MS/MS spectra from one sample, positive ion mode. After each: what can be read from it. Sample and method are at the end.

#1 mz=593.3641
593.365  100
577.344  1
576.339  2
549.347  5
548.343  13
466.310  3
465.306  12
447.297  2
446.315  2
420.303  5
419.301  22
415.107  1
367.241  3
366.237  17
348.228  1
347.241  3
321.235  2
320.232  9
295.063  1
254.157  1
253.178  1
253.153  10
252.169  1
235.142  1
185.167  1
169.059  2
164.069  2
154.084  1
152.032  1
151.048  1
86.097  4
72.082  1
Likely formula C27H50N6O7 ([M+Na]+, ion C27H50N6NaO7+). Class: Carboxylic acids and derivatives. Eluted at 8.7 min.
Peaks:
- 72.082 C4H10N+
- 86.097 C5H12N+
- 151.048 C5H8N2NaO2+
- 154.084 C6H13NNaO2+
- 164.069 C7H11NNaO2+
- 169.059 C5H10N2NaO3+
- 253.153 C11H22N2NaO3+
- 347.241 C14H31N6O4+
- 348.228 C17H31N3NaO3+
- 447.297 C22H40N4NaO4+ (loss of C5H10N2O3)
- 548.343 C26H47N5NaO6+ (loss of CH3NO)
- 576.339 C27H47N5NaO7+ (loss of NH3)
- 593.365 precursor

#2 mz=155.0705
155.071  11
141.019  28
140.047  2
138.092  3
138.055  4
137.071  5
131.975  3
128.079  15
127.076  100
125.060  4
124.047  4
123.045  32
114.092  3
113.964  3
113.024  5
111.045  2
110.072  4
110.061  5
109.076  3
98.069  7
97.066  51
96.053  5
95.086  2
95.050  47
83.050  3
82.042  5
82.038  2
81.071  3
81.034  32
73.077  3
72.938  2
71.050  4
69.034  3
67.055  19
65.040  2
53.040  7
Ion formula C8H11O3+; adduct and structure open. Eluted at 8.8 min.
Peaks:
- 53.040 C4H5+ (loss of C4H6O3)
- 67.055 C5H7+ (loss of C3H4O3)
- 71.050 C4H7O+ (loss of C4H4O2)
- 81.034 C5H5O+ (loss of C3H6O2)
- 95.050 C6H7O+ (loss of C2H4O2)
- 97.066 C6H9O+ (loss of C2H2O2)
- 113.024 C5H5O3+ (loss of C3H6)
- 123.045 C7H7O2+ (loss of CH4O)
- 127.076 C7H11O2+ (loss of CO)
- 155.071 precursor

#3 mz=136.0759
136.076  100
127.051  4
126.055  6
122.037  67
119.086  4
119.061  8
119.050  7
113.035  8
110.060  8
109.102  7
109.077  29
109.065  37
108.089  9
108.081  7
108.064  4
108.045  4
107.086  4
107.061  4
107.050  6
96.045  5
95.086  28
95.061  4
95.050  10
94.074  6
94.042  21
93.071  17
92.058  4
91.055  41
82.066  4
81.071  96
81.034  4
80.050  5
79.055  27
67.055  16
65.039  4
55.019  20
Ion formula C8H10NO+; adduct and structure open. Eluted at 8.8 min.
Peaks:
- 55.019 C3H3O+ (loss of C5H7N)
- 67.055 C5H7+ (loss of C3H3NO)
- 79.055 C6H7+ (loss of C2H3NO)
- 80.050 C5H6N+ (loss of C3H4O)
- 81.071 C6H9+ (loss of C2HNO)
- 91.055 C7H7+ (loss of CH3NO)
- 93.071 C7H9+ (loss of HNCO)
- 94.042 C6H6O+•
- 95.050 C6H7O+ (loss of C2H3N)
- 96.045 C5H6NO+ (loss of C3H4)
- 107.050 C7H7O+ (loss of CH3N)
- 108.081 C7H10N+ (loss of CO)
- 109.065 C7H9O+ (loss of HCN)
- 110.060 C6H8NO+ (loss of C2H2)
- 119.050 C8H7O+ (loss of NH3)
- 136.076 precursor

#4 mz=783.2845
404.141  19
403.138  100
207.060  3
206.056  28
Ion formula C38H48NaO16+; adduct and structure open. Eluted at 8.8 min.
Peaks:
- 206.056 C9H11NaO4+•
- 403.138 C19H24NaO8+

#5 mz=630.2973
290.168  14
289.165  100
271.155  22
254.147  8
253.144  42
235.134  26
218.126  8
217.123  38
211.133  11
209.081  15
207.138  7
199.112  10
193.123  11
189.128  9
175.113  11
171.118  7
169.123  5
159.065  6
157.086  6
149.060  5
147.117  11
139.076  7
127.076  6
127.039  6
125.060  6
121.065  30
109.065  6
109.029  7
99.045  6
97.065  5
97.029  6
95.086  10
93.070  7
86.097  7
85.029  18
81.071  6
Likely formula C26H44O16 ([M+NH4]+, ion C26H48NO16+). Eluted at 8.8 min.
Chance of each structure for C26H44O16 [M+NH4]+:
- CC(CC=CCC(C)C(CC(=O)O)OC1OC(CO)C(O)C(O)C1O)C(CC(=O)O)OC1OC(CO)C(O)C(O)C1O: 17%
- other: 83%
Peaks:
- 81.071 C6H9+
- 85.029 C4H5O2+
- 93.070 C7H9+
- 95.086 C7H11+
- 97.029 C5H5O2+
- 97.065 C6H9O+
- 99.045 C5H7O2+
- 109.029 C6H5O2+
- 109.065 C7H9O+
- 121.065 C8H9O+
- 125.060 C7H9O2+
- 127.039 C6H7O3+
- 127.076 C7H11O2+
- 139.076 C8H11O2+
- 147.117 C11H15+
- 149.060 C9H9O2+
- 157.086 C8H13O3+
- 159.065 C7H11O4+
- 169.123 C10H17O2+
- 171.118 C13H15+
- 175.113 C12H15O+
- 189.128 C13H17O+
- 193.123 C12H17O2+
- 199.112 C14H15O+
- 207.138 C13H19O2+
- 209.081 C11H13O4+
- 211.133 C12H19O3+
- 217.123 C14H17O2+
- 235.134 C14H19O3+
- 253.144 C14H21O4+
- 271.155 C14H23O5+
- 289.165 C14H25O6+

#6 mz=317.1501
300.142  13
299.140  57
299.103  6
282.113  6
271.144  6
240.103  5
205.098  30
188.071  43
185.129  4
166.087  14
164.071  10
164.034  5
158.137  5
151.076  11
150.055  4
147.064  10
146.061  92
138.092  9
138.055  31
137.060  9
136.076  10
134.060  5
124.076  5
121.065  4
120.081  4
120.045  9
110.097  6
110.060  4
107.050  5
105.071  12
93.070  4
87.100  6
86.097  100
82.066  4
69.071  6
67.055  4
Likely formula C17H20N2O4 ([M+H]+, ion C17H21N2O4+). Eluted at 8.8 min.
Peaks:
- 67.055 C5H7+
- 69.071 C5H9+
- 82.066 C5H8N+
- 86.097 C5H12N+
- 93.070 C7H9+
- 105.071 C8H9+
- 107.050 C7H7O+
- 110.060 C6H8NO+
- 110.097 C7H12N+
- 120.045 C7H6NO+ (loss of C10H15NO3)
- 120.081 C8H10N+ (loss of C9H11NO4)
- 124.076 C7H10NO+ (loss of C10H11NO3)
- 134.060 C8H8NO+ (loss of C9H13NO3)
- 136.076 C8H10NO+ (loss of C9H11NO3)
- 137.060 C8H9O2+ (loss of C9H12N2O2)
- 138.055 C7H8NO2+ (loss of C10H13NO2)
- 138.092 C8H12NO+ (loss of C9H9NO3)
- 146.061 C9H8NO+ (loss of C8H13NO3)
- 150.055 C8H8NO2+ (loss of C9H13NO2)
- 151.076 C9H11O2+ (loss of C8H10N2O2)
- 164.034 C8H6NO3+ (loss of C9H15NO)
- 164.071 C9H10NO2+ (loss of C8H11NO2)
- 166.087 C9H12NO2+ (loss of C8H9NO2)
- 185.129 C9H17N2O2+ (loss of C8H4O2)
- 188.071 C11H10NO2+ (loss of C6H11NO2)
- 205.098 C11H13N2O2+ (loss of C6H8O2)
- 240.103 C15H14NO2+ (loss of C2H7NO2)
- 282.113 C17H16NO3+ (loss of H2O + NH3)
- 299.140 C17H19N2O3+ (loss of H2O)

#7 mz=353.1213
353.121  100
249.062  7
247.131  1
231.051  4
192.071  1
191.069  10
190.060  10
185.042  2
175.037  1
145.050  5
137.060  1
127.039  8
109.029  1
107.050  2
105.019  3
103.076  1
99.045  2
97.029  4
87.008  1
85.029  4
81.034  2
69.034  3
Likely formula C15H22O8 ([M+Na]+, ion C15H22NaO8+). Eluted at 8.8 min.
Peaks:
- 69.034 C4H5O+
- 81.034 C5H5O+
- 85.029 C4H5O2+
- 87.008 C3H3O3+
- 97.029 C5H5O2+
- 99.045 C5H7O2+
- 103.076 C5H11O2+
- 105.019 C3H5O4+
- 107.050 C7H7O+
- 109.029 C6H5O2+
- 127.039 C6H7O3+
- 137.060 C8H9O2+
- 145.050 C6H9O4+
- 175.037 C8H8NaO3+ (loss of C7H14O5)
- 185.042 C6H10NaO5+ (loss of C9H12O3)
- 190.060 C9H11NaO3+•
- 191.069 C9H12NaO3+ (loss of C6H10O5)
- 231.051 C9H11O7+ (loss of C6H11NaO)
- 247.131 C13H20NaO3+ (loss of C2H2O5)
- 249.062 C9H13O8+ (loss of C6H9Na)
- 353.121 precursor

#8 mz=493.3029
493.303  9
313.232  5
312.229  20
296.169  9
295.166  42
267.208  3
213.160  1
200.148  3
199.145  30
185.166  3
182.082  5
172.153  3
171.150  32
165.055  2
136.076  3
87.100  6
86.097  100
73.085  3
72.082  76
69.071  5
Likely formula C25H40N4O6 ([M+H]+, ion C25H41N4O6+). Class: Polypeptides. Eluted at 8.8 min.
Chance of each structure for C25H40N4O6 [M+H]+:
- CCC(C)C(NC(=O)C(NC(=O)C(N)C(C)C)C(C)C)C(=O)NC(Cc1ccc(O)cc1)C(=O)O (in silico): 13%
- CC(C)CC(NC(=O)C(NC(=O)C(N)C(C)C)C(C)C)C(=O)NC(Cc1ccc(O)cc1)C(=O)O (in silico): 4%
- other: 83%
Peaks:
- 69.071 C5H9+
- 72.082 C4H10N+
- 86.097 C5H12N+
- 171.150 C9H19N2O+
- 182.082 C9H12NO3+
- 199.145 C10H19N2O2+
- 295.166 C15H23N2O4+ (loss of C10H18N2O2)
- 312.229 C16H30N3O3+ (loss of C9H11NO3)
- 493.303 precursor

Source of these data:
Organism: Cyrtopodium glutiniferum
MS platform: Q Exactive Plus
Preparation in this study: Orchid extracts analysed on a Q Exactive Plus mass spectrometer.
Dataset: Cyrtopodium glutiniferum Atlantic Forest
